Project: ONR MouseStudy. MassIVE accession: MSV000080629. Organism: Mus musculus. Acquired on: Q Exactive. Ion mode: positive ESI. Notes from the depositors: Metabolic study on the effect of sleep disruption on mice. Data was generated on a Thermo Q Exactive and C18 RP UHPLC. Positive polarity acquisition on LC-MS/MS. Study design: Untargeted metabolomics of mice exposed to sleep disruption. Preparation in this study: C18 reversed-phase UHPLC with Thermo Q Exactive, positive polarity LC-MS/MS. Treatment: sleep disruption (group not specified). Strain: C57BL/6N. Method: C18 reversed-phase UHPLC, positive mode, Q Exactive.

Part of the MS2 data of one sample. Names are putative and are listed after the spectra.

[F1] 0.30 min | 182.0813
strong (>30%): 123.0440 [C7H7O2+ (loss of C2H5NO)] 136.0757 [C8H10NO+ (loss of CH2O2)] 165.0546 [C9H9O3+ (loss of NH3)]
medium (5-30%): 91.0542 [C7H7+ (loss of C2H5NO3)] 119.0492 [C8H7O+ (loss of CH5NO2)] 137.0792 147.0440 [C9H7O2+ (loss of H2O + NH3)] 182.0803 [C9H12NO3+ precursor]
weak (<5%): 124.0474 128.0192 131.0188 154.0349 166.0581
[F2] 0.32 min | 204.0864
strong (>30%): 60.0448 [C2H6NO+] 70.0654 [C4H8N+] 72.0811 [C4H10N+] 84.0445 [C4H6NO+] 84.0809 [C5H10N+] 116.0706 [C5H10NO2+ (loss of C3H4O3)] 126.0549 [C6H8NO2+ (loss of C2H6O3)] 130.0499 [C5H8NO3+ (loss of C3H6O2)] 138.0549 [C7H8NO2+ (loss of CH6O3)] 144.0655 [C6H10NO3+ (loss of C2H4O2)]
medium (5-30%): 85.0285 [C4H5O2+] 87.0441 [C4H7O2+] 96.0444 [C5H6NO+] 97.0284 [C5H5O2+] 98.0601 [C5H8NO+] 100.0757 [C5H10NO+] 129.1022 130.0862 [C6H12NO2+ (loss of C2H2O3)] 131.0188 158.0811 [C7H12NO3+ (loss of CH2O2)] 168.0654 [C8H10NO3+ (loss of 2 H2O)] 186.0756 [C8H12NO4+ (loss of H2O)]
[F3] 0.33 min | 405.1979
strong (>30%): 84.0809 [C5H10N+] 130.0863 [C6H12NO2+] 147.1129 [C6H15N2O2+] 276.1555 [C11H22N3O5+]
medium (5-30%): 60.0448 [C2H6NO+] 70.0655 [C4H8N+] 72.0811 [C4H10N+] 84.0446 [C4H6NO+] 102.0550 [C4H8NO2+] 116.0709 [C5H10NO2+] 118.0862 [C5H12NO2+] 126.0549 [C6H8NO2+] 129.1022 [C6H13N2O+] 130.0499 [C5H8NO3+] 144.0659 [C6H10NO3+] 167.1178 [C9H15N2O+] 203.1026 [C8H15N2O4+] 213.1232 [C10H17N2O3+] 241.0822 [C10H13N2O5+] 258.1449 [C11H20N3O4+] 339.1189 405.2007 [C16H29N4O8+ precursor]
[F4] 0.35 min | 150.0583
strong (>30%): 56.0499 [C3H6N+ (loss of C2H6O2S)] 61.0110 [C2H5S+ (loss of C3H7NO2)] 104.0527 [C4H10NS+ (loss of CH2O2)] 133.0316 [C5H9O2S+ (loss of NH3)]
medium (5-30%): 74.0602 [C3H8NO+ (loss of C2H4OS)] 87.0263 [C4H7S+ (loss of CH5NO2)] 102.0549 [C4H8NO2+ (loss of CH4S)] 150.0583 [C5H12NO2S+ precursor]
weak (<5%): 57.0533 74.0238 [C2H4NO2+ (loss of C3H8S)] 105.0563 134.0351
[F5] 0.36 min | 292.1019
strong (>30%): 84.0809 [C5H10N+] 86.0965 [C5H12N+] 121.0284 [C7H5O2+] 130.0863 [C6H12NO2+] 132.1020 [C6H14NO2+] 174.9914 193.0022
medium (5-30%): 60.0449 [C2H6NO+] 70.0655 [C4H8N+] 72.0811 [C4H10N+] 74.0604 [C3H8NO+] 84.0445 [C4H6NO+] 85.0284 [C4H5O2+] 110.0713 116.0706 [C5H10NO2+] 128.0706 [C6H10NO2+] 130.0499 [C5H8NO3+] 138.0550 [C7H8NO2+] 144.0655 [C6H10NO3+] 167.0341 [C8H7O4+] 197.0445 [C9H9O5+ (loss of C2H9NO3)] 274.0919 [C11H16NO7+ (loss of H2O)]
[F6] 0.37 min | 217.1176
strong (>30%): 74.0603 [C3H8NO+] 116.0706 [C5H10NO2+]
medium (5-30%): 60.0448 [C2H6NO+] 70.0654 [C4H8N+] 72.0811 [C4H10N+] 73.0844 84.0445 [C4H6NO+] 84.0809 [C5H10N+] 86.0965 [C5H12N+] 114.0549 [C5H8NO2+] 117.0740 129.1022 [C6H13N2O+ (loss of C3H4O3)] 130.0863 [C6H12NO2+ (loss of C3H5NO2)] 147.1128 [C6H15N2O2+ (loss of C3H2O2)] 172.0965 [C8H14NO3+ (loss of CH3NO)] 174.9914 199.1076 [C9H15N2O3+ (loss of H2O)] 217.1181 [C9H17N2O4+ precursor]
weak (<5%): 56.0500 [C3H6N+] 128.0706 [C6H10NO2+ (loss of C3H7NO2)] 159.1129 [C7H15N2O2+ (loss of C2H2O2)] 193.0019
[F7] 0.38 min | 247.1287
strong (>30%): 84.0445 [C4H6NO+] 86.0965 [C5H12N+] 100.0757 [C5H10NO+] 101.0597 [C5H9O2+] 118.0862 [C5H12NO2+] 130.0499 [C5H8NO3+] 230.1023 [C10H16NO5+ (loss of NH3)] 247.1287 [C10H19N2O5+ precursor]
medium (5-30%): 55.0548 [C4H7+] 56.0500 [C3H6N+] 72.0811 [C4H10N+] 82.0653 [C5H8N+] 84.0809 [C5H10N+] 101.0233 [C4H5O3+] 102.0550 [C4H8NO2+] 129.1022 [C6H13N2O+] 130.0863 [C6H12NO2+] 138.0550 [C7H8NO2+] 148.0604 [C5H10NO4+ (loss of C5H9NO)] 166.0499 [C8H8NO3+ (loss of C2H11NO2)] 184.0969 [C9H14NO3+ (loss of CH5NO2)] 229.1186 [C10H17N2O4+ (loss of H2O)]
[F8] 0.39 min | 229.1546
strong (>30%): 100.0757 [C5H10NO+] 229.1546 [C11H21N2O3+ precursor]
medium (5-30%): 70.0654 [C4H8N+] 142.0863 [C7H12NO2+ (loss of C4H9NO)]
weak (<5%): 58.0656 [C3H8N+] 60.0812 [C3H10N+] 72.0810 [C4H10N+] 84.0809 [C5H10N+] 86.0601 [C4H8NO+] 86.0965 [C5H12N+] 98.0600 [C5H8NO+] 114.0553 [C5H8NO2+] 114.0665 114.0914 [C6H12NO+] 124.0756 [C7H10NO+] 151.0867 [C8H11N2O+ (loss of C3H10O2)] 170.0812 [C8H12NO3+ (loss of C3H9N)] 175.0867 193.0970 194.0813 211.1077 213.1600

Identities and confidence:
F1 (182.0813): Putatively Tyrosine (C9H11NO3, [M+H]+): NC(Cc1ccc(O)cc1)C(=O)O. Compound class: Organic acids and derivatives / Carboxylic acids and derivatives.
F2 (204.0864): Composition C8H14NO5+; not identified further.
F3 (405.1979): Likely formula C16H28N4O8 ([M+H]+, ion C16H29N4O8+). Class: Carboxylic acids and derivatives.
Candidates for C16H28N4O8 [M+H]+, with the chance of each: NCCCCC(NC(=O)CCC(NC(=O)CCC(N)C(=O)O)C(=O)O)C(=O)O: 0.19; NC(CCCCNC(=O)CCC(NC(=O)CCC(N)C(=O)O)C(=O)O)C(=O)O (in silico): 0.10; NC(CCC(=O)NCCCCC(NC(=O)CCC(N)C(=O)O)C(=O)O)C(=O)O (in silico): 0.03; other: 0.68
F4 (150.0583): Level 2: Methionine | C5H11NO2S | [M+H]+ | CSCCC(N)C(=O)O. Belongs to Organic acids and derivatives > Carboxylic acids and derivatives.
F5 (292.1019): Tentative composition C11H18NO8+.
F6 (217.1176): Composition C9H17N2O4+; not identified further. Class: Carboxylic acids and derivatives.
F7 (247.1287): Likely formula C10H18N2O5 ([M+H]+, ion C10H19N2O5+). Class: Carboxylic acids and derivatives.
Candidates for C10H18N2O5 [M+H]+, with the chance of each: 2-(5-aminopentanoylamino)pentanedioic acid, NCCCCC(=O)NC(CCC(=O)O)C(=O)O: 0.16; gamma-glutamylvaline, CC(C)C(NC(=O)CCC(N)C(=O)O)C(=O)O: 0.08; other: 0.76
F8 (229.1546): Composition C11H21N2O3+; not identified further.
